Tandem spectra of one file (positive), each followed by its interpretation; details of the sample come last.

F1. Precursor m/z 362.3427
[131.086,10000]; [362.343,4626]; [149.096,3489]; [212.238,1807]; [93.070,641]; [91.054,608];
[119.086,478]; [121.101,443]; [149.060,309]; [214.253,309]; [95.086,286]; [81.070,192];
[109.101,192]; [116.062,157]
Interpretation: The ion is C24H44NO+. Retention time: 341 s.
Peaks:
m/z 362.343 C24H44NO+ (precursor)
m/z 212.238 C14H30N+
m/z 149.096 C10H13O+
m/z 131.086 C10H11+
m/z 121.101 C9H13+
m/z 119.086 C9H11+
m/z 93.070 C7H9+
m/z 91.054 C7H7+

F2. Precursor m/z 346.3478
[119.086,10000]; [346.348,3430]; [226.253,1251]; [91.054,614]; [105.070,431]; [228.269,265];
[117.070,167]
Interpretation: The ion is C24H44N+. Retention time: 400 s.
Peaks:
m/z 346.348 C24H44N+ (precursor)
m/z 226.253 C15H32N+
m/z 119.086 C9H11+
m/z 105.070 C8H9+
m/z 91.054 C7H7+

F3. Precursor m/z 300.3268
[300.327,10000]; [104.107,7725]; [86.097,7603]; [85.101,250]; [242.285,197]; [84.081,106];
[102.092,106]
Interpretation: The ion is C19H42NO+. Class: Organonitrogen compounds. Retention time: 333 s.
Peaks:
m/z 300.327 C19H42NO+ (precursor)
m/z 104.107 C5H14NO+
m/z 86.097 C5H12N+

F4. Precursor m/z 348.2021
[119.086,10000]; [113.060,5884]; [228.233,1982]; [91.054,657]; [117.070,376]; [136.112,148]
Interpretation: Best ion formula, uncertain: C16H30NO7+. Retention time: 279 s.
Peaks:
m/z 119.086 C9H11+
m/z 113.060 C6H9O2+
m/z 91.054 C7H7+

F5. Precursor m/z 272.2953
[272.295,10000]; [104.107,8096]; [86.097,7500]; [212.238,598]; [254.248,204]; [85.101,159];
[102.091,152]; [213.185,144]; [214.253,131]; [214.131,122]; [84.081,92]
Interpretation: Ion C17H38NO+, likely [M]+ of C17H38NO; structure open. Retention time: 293 s.
Structure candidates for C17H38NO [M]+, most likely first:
dodecyl-(2-hydroxypropyl)-dimethylazanium, CCCCCCCCCCCC[N+](C)(C)CC(C)O, p=45%
something else, p=55%
Peaks:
m/z 272.295 C17H38NO+ (precursor)
m/z 212.238 C14H30N+ (loss of C3H8O)
m/z 104.107 C5H14NO+
m/z 86.097 C5H12N+

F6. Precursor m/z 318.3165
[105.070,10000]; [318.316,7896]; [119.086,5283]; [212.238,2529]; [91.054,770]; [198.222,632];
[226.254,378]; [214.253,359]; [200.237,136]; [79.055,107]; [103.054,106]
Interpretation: The ion is C22H40N+. Class: Benzene and substituted derivatives. Retention time: 358 s.
Peaks:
m/z 318.316 C22H40N+ (precursor)
m/z 212.238 C14H30N+
m/z 198.222 C13H28N+
m/z 119.086 C9H11+
m/z 105.070 C8H9+
m/z 91.054 C7H7+

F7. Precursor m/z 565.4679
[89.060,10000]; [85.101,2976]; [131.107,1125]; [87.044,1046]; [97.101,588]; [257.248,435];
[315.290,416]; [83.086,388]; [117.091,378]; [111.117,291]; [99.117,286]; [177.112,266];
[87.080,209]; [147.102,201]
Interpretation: Ion C31H65O8+, likely [M+H]+ of C31H64O8; structure open. Retention time: 477 s.
Structure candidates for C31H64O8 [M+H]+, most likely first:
CCCCCCCCCCCCOCC(C)OCC(C)OCC(C)OCC(C)OCC(C)OCCOCCO, p=44%
something else, p=56%
Peaks:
m/z 315.290 C19H39O3+
m/z 257.248 C16H33O2+
m/z 131.107 C7H15O2+
m/z 97.101 C7H13+
m/z 87.044 C4H7O2+
m/z 85.101 C6H13+

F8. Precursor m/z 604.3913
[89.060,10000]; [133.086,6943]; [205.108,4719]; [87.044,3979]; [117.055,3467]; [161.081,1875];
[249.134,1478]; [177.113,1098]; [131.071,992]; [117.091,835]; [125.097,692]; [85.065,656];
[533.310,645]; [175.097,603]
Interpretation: Ion C27H58NO13+, likely [M+NH4]+ of C27H54O13; structure open. Retention time: 234 s.
Structure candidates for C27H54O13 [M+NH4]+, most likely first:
CC(C)(C)OC(=O)CCOCCOCCOCCOCCOCCOCCOCCOCCOCCOCCO, p=13%
COC(=O)CCOCCOCCOCCOCCOCCOCCOCCOCCOCCOCCOC(C)C, p=6%
something else, p=81%
Peaks:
m/z 249.134 C11H21O6+
m/z 205.108 C9H17O5+
m/z 177.113 C8H17O4+
m/z 175.097 C8H15O4+
m/z 161.081 C7H13O4+
m/z 133.086 C6H13O3+
m/z 131.071 C6H11O3+
m/z 125.097 C8H13O+
m/z 117.091 C6H13O2+
m/z 117.055 C5H9O3+
m/z 89.060 C4H9O2+
m/z 87.044 C4H7O2+
m/z 85.065 C5H9O+

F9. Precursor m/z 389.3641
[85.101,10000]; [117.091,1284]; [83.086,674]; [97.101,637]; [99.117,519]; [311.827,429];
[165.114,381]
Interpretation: Ion C23H49O4+, likely [M+H]+ of C23H48O4; structure open. Retention time: 497 s.
Structure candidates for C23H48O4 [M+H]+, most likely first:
CCCCCCCCCCCCCCOCC(C)OCC(C)OCC(C)O, p=6%
2-[2-(2-heptadecoxyethoxy)ethoxy]ethanol, CCCCCCCCCCCCCCCCCOCCOCCOCCO, p=4%
something else, p=90%
Peaks:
m/z 117.091 C6H13O2+
m/z 99.117 C7H15+
m/z 97.101 C7H13+
m/z 85.101 C6H13+
m/z 83.086 C6H11+

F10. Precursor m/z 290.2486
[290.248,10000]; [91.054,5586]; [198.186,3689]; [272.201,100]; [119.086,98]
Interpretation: Ion C19H32NO+, likely [M]+ of C19H32NO; structure open. Retention time: 220 s.
Structure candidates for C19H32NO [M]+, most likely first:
CC(=O)CCCCCCCC[N+](C)(C)Cc1ccccc1 (in silico), p=20%
something else, p=80%
Peaks:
m/z 290.248 C19H32NO+ (precursor)
m/z 198.186 C12H24NO+ (loss of C7H8)
m/z 91.054 C7H7+

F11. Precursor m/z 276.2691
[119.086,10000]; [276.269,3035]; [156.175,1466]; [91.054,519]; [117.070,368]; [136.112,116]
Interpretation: The ion is C19H34N+. Class: Benzene and substituted derivatives. Retention time: 296 s.
Peaks:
m/z 276.269 C19H34N+ (precursor)
m/z 156.175 C10H22N+
m/z 119.086 C9H11+
m/z 91.054 C7H7+

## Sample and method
Organism listed for the study: Homo sapiens
Acquired on: Q Exactive
Study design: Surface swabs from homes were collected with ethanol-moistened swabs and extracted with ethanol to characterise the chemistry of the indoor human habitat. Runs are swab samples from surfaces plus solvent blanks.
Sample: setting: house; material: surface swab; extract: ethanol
Project: Homechem LCMS data
Tags: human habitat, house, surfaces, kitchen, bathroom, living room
